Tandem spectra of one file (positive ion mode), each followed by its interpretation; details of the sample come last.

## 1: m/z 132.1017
58.029 (6)
58.066 (88) C3H8N+
59.073 (84)
60.056 (65)
60.081 (19) C3H10N+
72.045 (262) C3H6NO+
72.937 (20)
73.029 (21) C3H5O2+
86.071 (8)
86.096 (9)
90.055 (67) C3H8NO2+
90.903 (101)
90.948 (11)
97.008 (5)
99.003 (12)
100.050 (28)
108.914 (12)
113.964 (11)
114.066 (163)
122.019 (20)
126.924 (6)
132.102 (999) precursor
Assignment: Ion C6H14NO2+, likely [M+H]+ of C6H13NO2; structure open. RT = 0.3 min

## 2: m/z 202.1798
57.070 (11)
62.060 (160) C2H8NO+
81.070 (9) C6H9+
82.945 (6)
84.081 (8) C5H10N+ tetrahydropyridinium (piperidine type)
85.065 (25) C5H9O+
102.091 (507) C5H12NO+
123.117 (27) C9H15+
146.118 (18) C7H16NO2+
202.180 (999) precursor
Assignment: [M+H]+ of 4-Hydroxy-1-(2-hydroxyethyl)-2,2,6,6-tetramethylpiperidine (C11H23NO2); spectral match. CC1(C)CC(O)CC(C)(C)N1CCO No standard was run, so an isomer is possible. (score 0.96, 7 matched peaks). RT = 0.3 min

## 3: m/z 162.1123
58.066 (55) C3H8N+
59.073 (33)
60.081 (106) C3H10N+
73.029 (6)
85.028 (22) C4H5O2+
86.096 (50) C5H12N+
90.091 (17) C4H12NO+
100.076 (21) C5H10NO+
100.112 (9) C6H14N+
102.055 (12) C4H8NO2+
102.091 (21) C5H12NO+
103.039 (93) C4H7O3+
105.033 (18)
118.086 (175) C5H12NO2+
130.086 (17) C6H12NO2+
144.102 (13) C7H14NO2+
145.110 (5)
162.112 (999) precursor
Assignment: Ion formula C7H16NO3+; adduct and structure open. RT = 0.3 min

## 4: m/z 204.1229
60.081 (181) C3H10N+
84.960 (104)
85.028 (999) C4H5O2+
102.091 (57) C5H12NO+
130.086 (165) C6H12NO2+
144.102 (97) C7H14NO2+
145.049 (112) C6H9O4+
204.122 (350) precursor
Assignment: Ion formula C9H18NO4+; adduct and structure open. Likely class: Carboxylic acids and derivatives. RT = 0.4 min

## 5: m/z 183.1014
71.049 (135) C4H7O+
71.951 (51)
81.070 (72) C6H9+
95.049 (86) C6H7O+
95.086 (102) C7H11+
97.065 (65) C6H9O+
99.044 (999) C5H7O2+
113.964 (125)
119.085 (61) C9H11+
123.044 (67) C7H7O2+
123.080 (169) C8H11O+
125.060 (139) C7H9O2+
127.075 (227) C7H11O2+
130.874 (47)
137.096 (171) C9H13O+
141.091 (71) C8H13O2+
141.986 (150)
152.139 (50)
155.107 (269) C9H15O2+
155.975 (64)
165.091 (175) C10H13O2+
183.101 (430) precursor
Assignment: Ion formula C10H15O3+; adduct and structure open. RT = 1.4 min

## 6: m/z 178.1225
56.965 (55)
58.066 (157) C3H8N+
85.114 (65)
91.054 (210) C7H7+
94.072 (56)
119.049 (625) C8H7O+
178.122 (999) precursor
Assignment: Ion formula C11H16NO+; adduct and structure open. RT = 1.8 min.
Ranked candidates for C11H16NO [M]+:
(3-formylphenyl)methyl-trimethylazanium, C[N+](C)(C)Cc1cccc(C=O)c1 (0.34)
(2-formylphenyl)methyl-trimethylazanium, C[N+](C)(C)Cc1ccccc1C=O (0.27)
trimethyl(phenacyl)azanium, C[N+](C)(C)CC(=O)c1ccccc1 (0.16)
(4-formylphenyl)methyl-trimethylazanium, C[N+](C)(C)Cc1ccc(C=O)cc1 (0.04)
none of these (0.19)

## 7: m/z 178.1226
58.066 (229) C3H8N+
59.073 (55)
91.054 (140) C7H7+
114.125 (40)
119.049 (613) C8H7O+
172.953 (58)
178.122 (999) precursor
Assignment: Ion formula C11H16NO+; adduct and structure open. Likely class: Benzene and substituted derivatives. RT = 2.1 min.
Ranked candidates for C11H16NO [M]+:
(3-formylphenyl)methyl-trimethylazanium, C[N+](C)(C)Cc1cccc(C=O)c1 (0.34)
(2-formylphenyl)methyl-trimethylazanium, C[N+](C)(C)Cc1ccccc1C=O (0.27)
trimethyl(phenacyl)azanium, C[N+](C)(C)CC(=O)c1ccccc1 (0.16)
(4-formylphenyl)methyl-trimethylazanium, C[N+](C)(C)Cc1ccc(C=O)cc1 (0.04)
none of these (0.19)

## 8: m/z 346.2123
84.045 (76) C4H6NO+
86.936 (31)
98.060 (42) C5H8NO+
122.097 (40)
124.076 (354) C7H10NO+
126.091 (315) C7H12NO+
138.092 (112) C8H12NO+
150.091 (405) C9H12NO+
152.107 (718) C9H14NO+
176.107 (999) C11H14NO+
178.123 (239) C11H16NO+
193.837 (44)
221.129 (46) C12H17N2O2+
261.160 (384) C15H21N2O2+
Assignment: Best ion formula, uncertain: C19H28N3O3+. RT = 2.5 min

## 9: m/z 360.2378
62.060 (64) C2H8NO+
84.081 (148) C5H10N+
94.055 (59)
102.091 (450) C5H12NO+
106.086 (141) C4H12NO2+
115.039 (72) C5H7O3+
123.116 (360) C9H15+
146.118 (770) C7H16NO2+
159.065 (118) C7H11O4+
173.008 (67) C6H5O6+
220.119 (68) C9H18NO5+
260.149 (238) C12H22NO5+
360.238 (999) precursor
Assignment: Ion formula C18H34NO6+; adduct and structure open. RT = 2.5 min

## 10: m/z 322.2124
70.065 (22)
70.917 (8)
98.060 (516) C5H8NO+
124.076 (14)
152.107 (393) C9H14NO+
237.160 (634) C13H21N2O2+
294.970 (10)
322.213 (999) precursor
Assignment: Ion C17H28N3O3+, likely [M+H]+ of C17H27N3O3; structure open. RT = 2.5 min

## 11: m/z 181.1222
56.034 (32)
57.070 (111) C4H9+
83.049 (174) C5H7O+
93.070 (61) C7H9+
97.065 (87) C6H9O+
107.086 (53) C8H11+
121.101 (144) C9H13+
125.060 (371) C7H9O2+
135.117 (46) C10H15+
139.988 (119)
145.101 (82) C11H13+
163.112 (999) C11H15O+
181.122 (400) precursor
Assignment: Ion C11H17O2+, likely [M+H]+ of C11H16O2; structure open. RT = 2.6 min.
Ranked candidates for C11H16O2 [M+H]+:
3-methyl-1-(7-oxabicyclo[2.2.1]heptan-2-yl)but-2-en-1-one, CC(C)=CC(=O)C1CC2CCC1O2 (0.09)
2,2-dimethyl-5,6,7,8-tetrahydro-3H-chromen-4-one, CC1(C)CC(=O)C2=C(CCCC2)O1 (0.06)
CC(C)=CC(=O)CC1CCCC1=O (in silico) (0.03)
none of these (0.82)

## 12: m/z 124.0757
55.935 (486)
69.034 (483) C4H5O+
79.054 (223) C6H7+
81.070 (168) C6H9+
94.065 (103) C6H8N+
96.044 (77) C5H6NO+
96.081 (647) C6H10N+
97.008 (216)
98.077 (61)
101.025 (84)
116.973 (102)
118.963 (65)
122.020 (94)
124.076 (999) precursor
Assignment: Ion formula C7H10NO+; adduct and structure open. RT = 2.6 min

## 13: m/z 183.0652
53.039 (43) C4H5+
56.939 (16)
64.913 (15)
67.054 (25) C5H7+
95.049 (721) C6H7O+
105.045 (41)
113.964 (69)
123.044 (999) C7H7O2+
140.047 (237) C7H8O3+•
155.070 (268) C8H11O3+
155.975 (34)
183.065 (60) precursor
Assignment: Putatively Syringaldehyde (C9H10O4, [M+H]+): COc1cc(C=O)cc(OC)c1O. Compound class: Phenols. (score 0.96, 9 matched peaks). RT = 2.7 min

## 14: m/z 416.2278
84.081 (106) C5H10N+
102.091 (79) C5H12NO+
115.039 (128) C5H7O3+
123.117 (498) C9H15+
137.856 (68)
145.049 (223) C6H9O4+
158.120 (64)
159.065 (124) C7H11O4+
202.107 (999) C9H16NO4+
216.123 (632) C10H18NO4+
416.226 (613) precursor
Assignment: Ion C20H34NO8+, likely [M+H]+ of C20H33NO8; structure open. RT = 2.7 min

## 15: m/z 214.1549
56.050 (119) C3H6N+
67.055 (39)
69.070 (59) C5H9+
84.960 (48)
91.054 (11)
93.070 (14)
95.086 (31)
109.101 (208) C8H13+
111.080 (12)
111.117 (33)
119.086 (41) C9H11+
136.112 (27)
137.096 (62) C9H13O+
154.123 (803) C9H16NO+
158.928 (21)
172.133 (999) C9H18NO2+
173.118 (22)
176.938 (24)
197.129 (15)
204.934 (18)
214.155 (311) precursor
Assignment: Ion formula C10H20N3O2+; adduct and structure open. RT = 2.7 min

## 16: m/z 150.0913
56.931 (14)
67.935 (19)
94.065 (31)
99.003 (23)
105.034 (280) C7H5O+
105.070 (43) C8H9+
106.037 (940)
107.073 (33)
116.966 (58)
122.020 (93)
122.096 (999) C8H12N+
140.951 (26)
150.091 (675) precursor
Assignment: Ion formula C9H12NO+; adduct and structure open. RT = 2.8 min

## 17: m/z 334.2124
67.981 (12)
79.055 (16)
84.044 (20)
86.060 (59) C4H8NO+
96.081 (18)
98.060 (159) C5H8NO+
124.076 (685) C7H10NO+
164.107 (999) C10H14NO+
167.792 (18)
188.858 (17)
209.128 (248) C11H17N2O2+
215.750 (16)
249.160 (209) C14H21N2O2+
249.855 (16)
Assignment: Ion C18H28N3O3+, likely [M+H]+ of C18H27N3O3; structure open. RT = 2.8 min.
Ranked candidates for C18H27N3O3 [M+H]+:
O=C1CCCN1C=CCC(CCN1CCCC1=O)N1CCCC1=O (in silico) (0.07)
O=C1CCCN1C1CC(N2CCCC2=O)CC(N2CCCC2=O)C1 (in silico) (0.03)
none of these (0.90)

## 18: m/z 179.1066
55.018 (12)
56.965 (68)
58.066 (12)
91.054 (56) C7H7+
93.070 (105) C7H9+
95.086 (18) C7H11+
98.137 (12)
105.070 (78) C8H9+
107.085 (219) C8H11+
109.064 (15) C7H9O+
119.050 (17) C8H7O+
119.085 (45) C9H11+
120.935 (13)
121.064 (31) C8H9O+
133.101 (375) C10H13+
135.117 (17) C10H15+
137.059 (21) C8H9O2+
137.096 (35) C9H13O+
143.086 (16) C11H11+
151.112 (24) C10H15O+
161.096 (197) C11H13O+
179.107 (999) precursor
Assignment: Ion formula C11H15O2+; adduct and structure open. RT = 3.0 min

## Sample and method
Instrument: Q Exactive
Run type: blank
Method: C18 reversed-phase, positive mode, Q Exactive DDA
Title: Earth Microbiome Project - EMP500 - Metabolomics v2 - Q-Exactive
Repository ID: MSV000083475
